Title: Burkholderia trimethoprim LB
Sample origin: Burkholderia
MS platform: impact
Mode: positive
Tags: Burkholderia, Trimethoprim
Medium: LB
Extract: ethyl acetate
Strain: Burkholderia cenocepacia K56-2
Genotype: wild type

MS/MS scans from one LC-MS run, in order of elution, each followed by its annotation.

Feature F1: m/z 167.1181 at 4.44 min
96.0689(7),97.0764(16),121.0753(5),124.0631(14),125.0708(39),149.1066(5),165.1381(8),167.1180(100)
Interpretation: C9H15N2O+; most likely C9H14N2O as [M+H]+. No structure assigned. Class: Diazines. (p = 0.97).
Peaks: 97.0764 C5H9N2+ (loss of C4H6O) | 121.0753 C7H9N2+ (loss of C2H6O) | 124.0631 C6H8N2O+• | 125.0708 C6H9N2O+ (loss of C3H6) | 149.1066 C9H13N2+ (loss of H2O) | 167.1180 C9H15N2O+ precursor
Possible structures for C9H14N2O [M+H]+ (probability): 3-Isobutyl-2-methoxypyrazine, COc1nccnc1CC(C)C: 0.42 | 5-methyl-3-(2-methylpropyl)-1H-pyrazin-2-one, Cc1c[nH]c(=O)c(CC(C)C)n1: 0.08 | 1-methyl-3-(2-methylpropyl)pyrazin-2-one, CC(C)Cc1nccn(C)c1=O: 0.05 | Cc1cnc(CC(C)C)c(=O)[nH]1 (in silico): 0.03 | Cc1ncc(CC(C)C)nc1O (in silico): 0.03 | other: 0.39

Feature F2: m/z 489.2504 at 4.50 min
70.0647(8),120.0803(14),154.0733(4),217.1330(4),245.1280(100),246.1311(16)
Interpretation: Ion formula C28H33N4O4+; adduct and structure open. Class: Carboxylic acids and derivatives. (p = 1.00).
Peaks: 70.0647 C4H8N+ | 120.0803 C8H10N+ | 217.1330 C13H17N2O+ | 245.1280 C14H17N2O2+

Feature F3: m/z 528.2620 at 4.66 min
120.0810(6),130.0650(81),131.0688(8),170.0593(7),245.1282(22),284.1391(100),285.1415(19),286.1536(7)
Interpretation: Ion formula C30H34N5O4+; adduct and structure open. Class: Carboxylic acids and derivatives. (p = 0.96).
Peaks: 120.0810 C8H10N+ | 130.0650 C9H8N+ | 170.0593 C11H8NO+ | 245.1282 C14H17N2O2+ | 284.1391 C16H18N3O2+ | 286.1536 C16H20N3O2+

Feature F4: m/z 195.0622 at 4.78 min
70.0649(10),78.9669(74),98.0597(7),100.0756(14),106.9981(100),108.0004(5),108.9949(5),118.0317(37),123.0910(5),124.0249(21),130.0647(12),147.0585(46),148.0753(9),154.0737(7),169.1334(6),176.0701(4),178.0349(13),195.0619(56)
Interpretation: C6H15N2OS2+; most likely C6H14N2OS2 as [M+H]+. No structure assigned. (p = 0.96).
Peaks: 70.0649 C4H8N+ | 78.9669 CH3S2+ | 98.0597 C5H8NO+ (loss of CH7NS2) | 100.0756 C5H10NO+ (loss of CH5NS2) | 106.9981 C3H7S2+ (loss of C3H8N2O) | 118.0317 C4H8NOS+ (loss of C2H7NS) | 124.0249 C3H10NS2+ (loss of C3H5NO) | 147.0585 C5H11N2OS+ (loss of CH4S) | 178.0349 C6H12NOS2+ (loss of NH3) | 195.0619 C6H15N2OS2+ precursor

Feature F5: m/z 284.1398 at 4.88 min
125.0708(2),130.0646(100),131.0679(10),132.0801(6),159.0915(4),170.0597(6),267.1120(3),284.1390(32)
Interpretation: Level 2: cyclo(L-Trp-L-Pro) | C16H17N3O2 | [M+H]+ | O=C1NC(Cc2c[nH]c3ccccc23)C(=O)N2CCCC12. Compound class: Carboxylic acids and derivatives.
Peaks: 125.0708 C6H9N2O+ | 130.0646 C9H8N+ indolylmethyl (quinolinium) | 132.0801 C9H10N+ from *Cc1c[nH]c2ccccc12 | 159.0915 C10H11N2+ tryptophan immonium | 170.0597 C11H8NO+ | 284.1390 C16H18N3O2+ precursor

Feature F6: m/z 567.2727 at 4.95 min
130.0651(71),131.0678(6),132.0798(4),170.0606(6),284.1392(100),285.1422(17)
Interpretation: Ion formula C32H35N6O4+; adduct and structure open. Class: Carboxylic acids and derivatives. (p = 1.00).
Peaks: 130.0651 C9H8N+ | 132.0798 C9H10N+ | 170.0606 C11H8NO+ | 284.1392 C16H18N3O2+

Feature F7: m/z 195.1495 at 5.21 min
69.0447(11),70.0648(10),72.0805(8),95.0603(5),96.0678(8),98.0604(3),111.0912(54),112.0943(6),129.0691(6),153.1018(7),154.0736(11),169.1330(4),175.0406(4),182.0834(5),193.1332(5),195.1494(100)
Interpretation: Ion formula C11H19N2O+; adduct and structure open. (p = 1.00).
Peaks: 69.0447 C3H5N2+ | 70.0648 C4H8N+ | 72.0805 C4H10N+ | 95.0603 C5H7N2+ | 98.0604 C5H8NO+ (loss of C6H11N) | 111.0912 C6H11N2+ (loss of C5H8O) | 153.1018 C8H13N2O+ (loss of C3H6) | 169.1330 C9H17N2O+ (loss of C2H2) | 195.1494 C11H19N2O+ precursor

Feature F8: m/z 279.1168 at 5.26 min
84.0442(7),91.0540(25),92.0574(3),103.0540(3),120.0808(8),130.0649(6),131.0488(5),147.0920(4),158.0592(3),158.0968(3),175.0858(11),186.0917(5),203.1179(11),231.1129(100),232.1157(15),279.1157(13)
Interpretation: C14H19N2O2S+; most likely C14H18N2O2S as [M+H]+. No structure assigned. Class: Carboxylic acids and derivatives. (p = 0.99).
Peaks: 84.0442 C4H6NO+ | 91.0540 C7H7+ | 120.0808 C8H10N+ | 130.0649 C9H8N+ | 131.0488 C9H7O+ | 175.0858 C10H11N2O+ | 186.0917 C12H12NO+ (loss of C2H7NOS) | 203.1179 C12H15N2O+ (loss of C2H4OS) | 231.1129 C13H15N2O2+ (loss of CH4S) | 279.1157 C14H19N2O2S+ precursor
Possible structures for C14H18N2O2S [M+H]+ (probability): 3-benzyl-6-(2-methylsulfanylethyl)piperazine-2,5-dione, CSCCC1NC(=O)C(Cc2ccccc2)NC1=O (in silico): 0.21 | other: 0.79

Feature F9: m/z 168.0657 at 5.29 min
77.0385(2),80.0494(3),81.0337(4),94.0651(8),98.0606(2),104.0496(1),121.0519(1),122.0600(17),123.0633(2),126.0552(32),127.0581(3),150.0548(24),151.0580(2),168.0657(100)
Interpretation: C8H10NO3+; most likely C8H9NO3 as [M+H]+. No structure assigned. (p = 0.98).
Peaks: 77.0385 C6H5+ (loss of C2H5NO3) | 80.0494 C5H6N+ (loss of C3H4O3) | 81.0337 C5H5O+ (loss of C3H5NO2) | 94.0651 C6H8N+ (loss of C2H2O3) | 98.0606 C5H8NO+ (loss of C3H2O2) | 122.0600 C7H8NO+ (loss of CH2O2) | 126.0552 C6H8NO2+ (loss of C2H2O) | 150.0548 C8H8NO2+ (loss of H2O) | 168.0657 C8H10NO3+ precursor
Possible structures for C8H9NO3 [M+H]+ (probability): 2-acetyl-3-hydroxy-1-methylpyridin-4-one, CC(=O)c1c(O)c(=O)ccn1C: 0.06 | Pyridoxal, Cc1ncc(CO)c(C=O)c1O: 0.05 | other: 0.89

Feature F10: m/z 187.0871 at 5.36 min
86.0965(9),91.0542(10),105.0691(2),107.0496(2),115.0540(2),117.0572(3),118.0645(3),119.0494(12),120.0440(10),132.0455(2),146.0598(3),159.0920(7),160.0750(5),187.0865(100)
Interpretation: C11H11N2O+; most likely C11H10N2O as [M+H]+. No structure assigned. (p = 0.71).
Peaks: 91.0542 C7H7+ (loss of C4H4N2O) | 105.0691 C8H9+ (loss of C3H2N2O) | 107.0496 C7H7O+ (loss of C4H4N2) | 115.0540 C9H7+ (loss of C2H4N2O) | 117.0572 C8H7N+• | 118.0645 C8H8N+ (loss of C3H3NO) | 119.0494 C8H7O+ (loss of C3H4N2) | 120.0440 C7H6NO+ (loss of C4H5N) | 146.0598 C9H8NO+ (loss of C2H3N) | 159.0920 C10H11N2+ (loss of CO) | 160.0750 C10H10NO+ (loss of HCN) | 187.0865 C11H11N2O+ precursor
Possible structures for C11H10N2O [M+H]+ (probability): 4-(2-methylpyrimidin-4-yl)phenol, Cc1nccc(-c2ccc(O)cc2)n1: 0.06 | 2-(6-methylpyrimidin-4-yl)phenol, Cc1cc(-c2ccccc2O)ncn1: 0.05 | Cc1cnc(-c2ccc(O)cc2)cn1 (in silico): 0.03 | other: 0.86

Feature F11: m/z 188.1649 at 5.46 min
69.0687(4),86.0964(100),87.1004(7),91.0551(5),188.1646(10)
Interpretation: C10H22NO2+; most likely C10H21NO2 as [M+H]+. No structure assigned. (p = 0.98).
Peaks: 86.0964 C5H12N+ | 188.1646 C10H22NO2+ precursor

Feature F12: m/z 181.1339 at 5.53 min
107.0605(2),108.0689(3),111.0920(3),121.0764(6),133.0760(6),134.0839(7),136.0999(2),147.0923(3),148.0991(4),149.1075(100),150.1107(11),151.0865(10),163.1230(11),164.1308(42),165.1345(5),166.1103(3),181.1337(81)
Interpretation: C10H17N2O+; most likely C10H16N2O as [M+H]+. No structure assigned. (p = 0.90).
Peaks: 121.0764 C7H9N2+ (loss of C3H8O) | 133.0760 C8H9N2+ (loss of C2H8O) | 149.1075 C9H13N2+ (loss of CH4O) | 151.0865 C8H11N2O+ (loss of C2H6) | 163.1230 C10H15N2+ (loss of H2O) | 164.1308 C10H16N2+• | 181.1337 C10H17N2O+ precursor
Possible structures for C10H16N2O [M+H]+ (probability): 1-oxido-2,5-di(propan-2-yl)pyrazin-1-ium, CC(C)c1c[n+]([O-])c(C(C)C)cn1: 0.36 | other: 0.64

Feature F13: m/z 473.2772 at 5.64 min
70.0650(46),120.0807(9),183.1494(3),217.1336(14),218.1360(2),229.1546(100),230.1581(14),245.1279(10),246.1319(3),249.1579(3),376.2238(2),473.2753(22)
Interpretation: Ion formula C25H37N4O5+; adduct and structure open. Class: Polypeptides. (p = 0.94).
Peaks: 70.0650 C4H8N+ | 120.0807 C8H10N+ | 217.1336 C13H17N2O+ | 229.1546 C11H21N2O3+ | 245.1279 C14H17N2O2+ | 473.2753 C25H37N4O5+ precursor

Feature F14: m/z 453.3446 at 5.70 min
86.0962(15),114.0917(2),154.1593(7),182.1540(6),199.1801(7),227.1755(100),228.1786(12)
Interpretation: Ion formula C24H45N4O4+; adduct and structure open. Class: Carboxylic acids and derivatives. (p = 1.00).
Peaks: 86.0962 C5H12N+ | 154.1593 C10H20N+ | 182.1540 C11H20NO+ | 199.1801 C11H23N2O+ | 227.1755 C12H23N2O2+

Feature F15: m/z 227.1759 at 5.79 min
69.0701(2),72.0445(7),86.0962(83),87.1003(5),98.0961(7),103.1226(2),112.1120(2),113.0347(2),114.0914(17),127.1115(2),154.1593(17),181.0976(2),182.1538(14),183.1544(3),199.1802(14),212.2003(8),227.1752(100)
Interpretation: Ion formula C12H23N2O2+; adduct and structure open. Class: Carboxylic acids and derivatives. (p = 1.00).
Peaks: 72.0445 C3H6NO+ | 86.0962 C5H12N+ | 98.0961 C6H12N+ | 114.0914 C6H12NO+ | 154.1593 C10H20N+ (loss of C2H3NO2) | 182.1538 C11H20NO+ (loss of CH3NO) | 199.1802 C11H23N2O+ (loss of CO) | 227.1752 C12H23N2O2+ precursor

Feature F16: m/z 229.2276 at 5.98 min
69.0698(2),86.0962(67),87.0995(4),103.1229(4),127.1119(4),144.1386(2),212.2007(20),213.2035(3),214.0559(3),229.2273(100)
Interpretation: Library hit: C(CN)CCCNC(=O)CCCCCCC; C13H28N2O; [M+H]+.
Peaks: 69.0698 C5H9+ | 86.0962 C5H12N+ from *CCCCCN | 103.1229 C5H15N2+ from *NCCCCCN | 127.1119 C8H15O+ from *C(=O)CCCCCCC | 144.1386 C8H18NO+ from *NC(=O)CCCCCCC | 212.2007 C13H26NO+ (loss of NH3) | 229.2273 C13H29N2O+ precursor

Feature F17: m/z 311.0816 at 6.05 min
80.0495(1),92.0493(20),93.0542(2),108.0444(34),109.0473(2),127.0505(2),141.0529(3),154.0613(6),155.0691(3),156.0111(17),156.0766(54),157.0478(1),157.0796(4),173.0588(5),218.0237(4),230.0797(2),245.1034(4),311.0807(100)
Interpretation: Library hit: Sulfadimethoxine; C12H14N4O4S; [M+H]+; c1c(NS(=O)(=O)c2ccc(N)cc2)nc(OC)nc1OC. Alternative with the same formula: Sulfadoxine (COc1ncnc(NS(=O)(=O)c2ccc(N)cc2)c1OC). Compound class: Benzenoids / Benzene and substituted derivatives.
Peaks: 80.0495 C5H6N+ | 92.0493 C6H6N+ | 108.0444 C6H6NO+ | 127.0505 C5H7N2O2+ | 154.0613 C6H8N3O2+ | 156.0111 C6H6NO2S+ | 156.0766 C6H10N3O2+ | 245.1034 C12H13N4O2+ (loss of H2O2S) | 311.0807 C12H15N4O4S+ precursor

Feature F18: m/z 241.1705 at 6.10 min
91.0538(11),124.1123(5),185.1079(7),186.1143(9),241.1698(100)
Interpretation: Ion formula C16H21N2+; adduct and structure open. (p = 0.99).
Peaks: 91.0538 C7H7+ | 124.1123 C8H14N+ | 185.1079 C12H13N2+ (loss of C4H8) | 186.1143 C12H14N2+• | 241.1698 C16H21N2+ precursor

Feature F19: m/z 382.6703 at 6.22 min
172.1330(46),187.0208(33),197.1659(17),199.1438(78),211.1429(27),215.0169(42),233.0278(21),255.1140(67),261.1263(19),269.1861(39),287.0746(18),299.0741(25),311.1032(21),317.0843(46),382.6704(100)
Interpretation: Not annotated.

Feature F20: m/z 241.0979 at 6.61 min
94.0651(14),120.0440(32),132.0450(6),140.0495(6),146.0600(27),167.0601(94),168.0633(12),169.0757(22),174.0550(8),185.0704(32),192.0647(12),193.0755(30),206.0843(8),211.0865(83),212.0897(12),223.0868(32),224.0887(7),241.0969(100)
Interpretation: C14H13N2O2+; most likely C14H12N2O2 as [M+H]+. No structure assigned. (p = 0.96).
Peaks: 94.0651 C6H8N+ | 120.0440 C7H6NO+ | 132.0450 C8H6NO+ | 140.0495 C10H6N+ | 146.0600 C9H8NO+ (loss of C5H5NO) | 167.0601 C11H7N2+ (loss of C3H6O2) | 169.0757 C11H9N2+ (loss of C3H4O2) | 174.0550 C10H8NO2+ (loss of C4H5N) | 185.0704 C11H9N2O+ (loss of C3H4O) | 193.0755 C13H9N2+ (loss of CH4O2) | 211.0865 C13H11N2O+ (loss of CH2O) | 223.0868 C14H11N2O+ (loss of H2O) | 241.0969 C14H13N2O2+ precursor
Possible structures for C14H12N2O2 [M+H]+ (probability): 3-hydroxy-1-(9H-pyrido[3,4-b]indol-1-yl)propan-1-one, O=C(CCO)c1nccc2c1[nH]c1ccccc12 (in silico): 0.19 | other: 0.81

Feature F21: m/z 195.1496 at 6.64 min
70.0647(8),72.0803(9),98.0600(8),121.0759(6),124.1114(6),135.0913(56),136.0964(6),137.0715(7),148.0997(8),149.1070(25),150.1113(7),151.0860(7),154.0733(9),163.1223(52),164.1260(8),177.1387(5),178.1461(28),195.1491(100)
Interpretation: Ion formula C11H19N2O+; adduct and structure open. Class: Diazines. (p = 1.00).
Peaks: 70.0647 C4H8N+ | 72.0803 C4H10N+ | 98.0600 C5H8NO+ (loss of C6H11N) | 121.0759 C7H9N2+ (loss of C4H10O) | 124.1114 C8H14N+ (loss of C3H5NO) | 135.0913 C8H11N2+ (loss of C3H8O) | 137.0715 C7H9N2O+ (loss of C4H10) | 148.0997 C9H12N2+• | 149.1070 C9H13N2+ (loss of C2H6O) | 151.0860 C8H11N2O+ (loss of C3H8) | 163.1223 C10H15N2+ (loss of CH4O) | 177.1387 C11H17N2+ (loss of H2O) | 178.1461 C11H18N2+• | 195.1491 C11H19N2O+ precursor

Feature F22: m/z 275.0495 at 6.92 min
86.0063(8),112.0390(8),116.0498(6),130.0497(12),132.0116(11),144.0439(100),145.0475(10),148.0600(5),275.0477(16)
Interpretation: C13H11N2O3S+; most likely C13H10N2O3S as [M+H]+. No structure assigned. (p = 0.97).
Peaks: 86.0063 C3H4NS+ | 112.0390 C5H6NO2+ | 116.0498 C8H6N+ | 132.0116 C4H6NO2S+ | 144.0439 C9H6NO+ | 275.0477 C13H11N2O3S+ precursor
Possible structures for C13H10N2O3S [M+H]+ (probability): Indolokine A4, O=C(C1=NC(C(=O)O)CS1)c1c[nH]c2ccccc12: 0.49 | other: 0.51

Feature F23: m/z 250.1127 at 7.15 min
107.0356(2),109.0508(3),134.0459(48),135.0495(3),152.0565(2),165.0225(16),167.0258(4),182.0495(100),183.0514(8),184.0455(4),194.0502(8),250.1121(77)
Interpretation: C11H16N5S+; most likely C11H15N5S as [M+H]+. No structure assigned. Class: Imidazopyrimidines. (p = 0.98).
Peaks: 134.0459 C5H4N5+ | 165.0225 C6H5N4S+ (loss of C5H11N) | 182.0495 C6H8N5S+ (loss of C5H8) | 194.0502 C7H8N5S+ (loss of C4H8) | 250.1121 C11H16N5S+ precursor
Possible structures for C11H15N5S [M+H]+ (probability): N-(3-methylbut-2-enyl)-2-methylsulfanyl-7H-purin-6-amine, CSc1nc(NCC=C(C)C)c2[nH]cnc2n1: 0.34 | other: 0.66

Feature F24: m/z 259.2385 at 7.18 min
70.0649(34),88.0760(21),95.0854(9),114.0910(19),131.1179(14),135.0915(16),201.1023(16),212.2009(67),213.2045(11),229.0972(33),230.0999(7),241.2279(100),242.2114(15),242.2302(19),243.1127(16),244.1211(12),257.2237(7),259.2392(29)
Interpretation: C14H31N2O2+; most likely C14H30N2O2 as [M+H]+. No structure assigned. (p = 0.85).
Peaks: 70.0649 C4H8N+ | 88.0760 C4H10NO+ | 95.0854 C7H11+ | 114.0910 C6H12NO+ | 131.1179 C6H15N2O+ | 212.2009 C13H26NO+ (loss of CH5NO) | 241.2279 C14H29N2O+ (loss of H2O) | 242.2114 C14H28NO2+ (loss of NH3) | 259.2392 C14H31N2O2+ precursor

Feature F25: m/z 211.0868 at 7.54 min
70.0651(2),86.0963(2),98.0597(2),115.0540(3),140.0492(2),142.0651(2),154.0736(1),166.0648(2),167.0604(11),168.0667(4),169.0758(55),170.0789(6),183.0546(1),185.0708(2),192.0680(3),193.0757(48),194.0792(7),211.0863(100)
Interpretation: Neutral formula C13H10N2O ([M+H]+); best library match 1-acetyl beta carboline, SMILES c12ccnc(C(C)=O)c1[nH]c1ccccc12. Compound class: Harmala alkaloids.
Peaks: 166.0648 C12H8N+ (loss of CH3NO) | 167.0604 C11H7N2+ (loss of C2H4O) | 169.0758 C11H9N2+ (loss of C2H2O) | 185.0708 C11H9N2O+ (loss of C2H2) | 193.0757 C13H9N2+ (loss of H2O) | 211.0863 C13H11N2O+ precursor

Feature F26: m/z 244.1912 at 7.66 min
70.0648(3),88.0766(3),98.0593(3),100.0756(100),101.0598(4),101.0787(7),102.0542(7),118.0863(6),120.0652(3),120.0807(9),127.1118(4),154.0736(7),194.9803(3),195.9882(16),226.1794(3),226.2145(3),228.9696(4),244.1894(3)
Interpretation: C13H26NO3+; most likely C13H25NO3 as [M+H]+. No structure assigned. (p = 0.96).
Peaks: 100.0756 C5H10NO+ | 101.0598 C5H9O2+ | 102.0542 C4H8NO2+ | 118.0863 C5H12NO2+ | 120.0807 C8H10N+ | 127.1118 C8H15O+ | 244.1894 C13H26NO3+ precursor
Possible structures for C13H25NO3 [M+H]+ (probability): Val-C8:0, CCCCCCCC(=O)NC(C(=O)O)C(C)C: 0.26 | 5-(octanoylamino)pentanoic acid, CCCCCCCC(=O)NCCCCC(=O)O (in silico): 0.05 | other: 0.69

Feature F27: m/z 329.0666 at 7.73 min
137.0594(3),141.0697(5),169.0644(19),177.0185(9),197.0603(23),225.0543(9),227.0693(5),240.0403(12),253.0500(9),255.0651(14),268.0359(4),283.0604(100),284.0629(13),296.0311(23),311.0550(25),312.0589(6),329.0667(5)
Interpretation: C17H13O7+; most likely C17H12O7 as [M+H]+. No structure assigned. (p = 0.95).
Peaks: 141.0697 C11H9+ | 169.0644 C12H9O+ | 177.0185 C9H5O4+ | 197.0603 C13H9O2+ | 225.0543 C14H9O3+ | 227.0693 C14H11O3+ | 240.0403 C14H8O4+• | 253.0500 C15H9O4+ (loss of C2H4O3) | 255.0651 C15H11O4+ (loss of C2H2O3) | 283.0604 C16H11O5+ (loss of CH2O2) | 311.0550 C17H11O6+ (loss of H2O) | 329.0667 C17H13O7+ precursor

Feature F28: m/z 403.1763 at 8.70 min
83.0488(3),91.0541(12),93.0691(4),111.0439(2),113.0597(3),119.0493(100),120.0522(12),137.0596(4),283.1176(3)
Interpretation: C22H27O7+; most likely C22H26O7 as [M+H]+. No structure assigned. Class: Benzene and substituted derivatives. (p = 0.93).
Peaks: 91.0541 C7H7+ | 119.0493 C8H7O+ | 137.0596 C8H9O2+
Possible structures for C22H26O7 [M+H]+ (probability): Cc1ccc(C2OC3COC(c4ccc(CO)cc4)OC3C(C(O)CO)O2)cc1 (in silico): 0.06 | Cc1ccc(C2OCC3OC(c4ccc(CO)cc4)OC(C(O)CO)C3O2)cc1 (in silico): 0.04 | Cc1ccc(C(=O)OCC(O)C(O)C(O)C2COC(c3ccc(C)cc3)O2)cc1 (in silico): 0.04 | other: 0.86

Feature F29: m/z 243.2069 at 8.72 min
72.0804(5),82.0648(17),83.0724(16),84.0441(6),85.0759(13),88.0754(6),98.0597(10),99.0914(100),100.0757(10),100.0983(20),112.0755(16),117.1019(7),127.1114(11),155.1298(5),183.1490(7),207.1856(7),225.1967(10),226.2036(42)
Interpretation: Ion formula probably C13H27N2O2+. (p = 0.75).
Peaks: 72.0804 C4H10N+ | 82.0648 C5H8N+ | 84.0441 C4H6NO+ | 85.0759 C4H9N2+ | 88.0754 C4H10NO+ | 98.0597 C5H8NO+ | 99.0914 C5H11N2+ | 100.0757 C5H10NO+ | 112.0755 C6H10NO+ | 117.1019 C5H13N2O+ | 127.1114 C8H15O+ | 183.1490 C10H19N2O+ (loss of C3H8O) | 207.1856 C13H23N2+ (loss of 2 H2O) | 225.1967 C13H25N2O+ (loss of H2O)
